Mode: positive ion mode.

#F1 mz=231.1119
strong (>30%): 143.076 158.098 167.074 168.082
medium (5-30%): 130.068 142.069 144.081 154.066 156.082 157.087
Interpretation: Main product ions: 168.082 C12H10N+, 156.082 C11H10N+. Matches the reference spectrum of Tetrahydroharman-3-carboxylic acid. Formula C13H14N2O2, ion [M+H]+, structure CC1NC(C(=O)O)Cc2c1[nH]c1ccccc21. It comes off at 2.9 min.

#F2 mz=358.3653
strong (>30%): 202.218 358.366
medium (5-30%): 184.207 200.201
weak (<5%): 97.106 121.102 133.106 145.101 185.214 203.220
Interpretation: Main product ions: 202.218 C12H28NO+, 200.201 C12H26NO+, 184.207 C12H26N+. Composition C22H48NO2+; not identified further. Confidence 0.99. It comes off at 4.7 min.
Chance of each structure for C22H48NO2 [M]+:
C[N+](C)(CCCCCCCCCCO)CCCCCCCCCCO (in silico) 12%
CCCCCCCCC(O)C[N+](C)(C)CC(O)CCCCCCCC (in silico) 4%
not listed 84%

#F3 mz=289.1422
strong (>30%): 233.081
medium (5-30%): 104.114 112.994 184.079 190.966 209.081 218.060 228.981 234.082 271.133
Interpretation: Peaks explained: 233.081 C13H13O4+, 209.081 C11H13O4+. Composition C17H21O4+; not identified further. Confidence 0.94. It comes off at 6.7 min.

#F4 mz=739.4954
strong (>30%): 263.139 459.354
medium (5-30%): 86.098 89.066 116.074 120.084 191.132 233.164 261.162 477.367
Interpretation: Peaks explained: 459.354 C23H47N4O5+, 263.139 C14H19N2O3+, 233.164 C14H21N2O+. Likely formula C42H66N4O7 ([M+H]+, ion C42H67N4O7+). Confidence 0.93. It comes off at 8.0 min.

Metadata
Source: Mus musculus
MS platform: maXis 4G
Preparation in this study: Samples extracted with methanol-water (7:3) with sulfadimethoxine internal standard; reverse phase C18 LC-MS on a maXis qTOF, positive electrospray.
Time: time point 2
Treatment: phenylalanocholic, leucocholic and tyrosocholic acid gavage
Material: feces
Extract: methanol-water (7:3)
Data set: Bile acids gavage experiment
MassIVE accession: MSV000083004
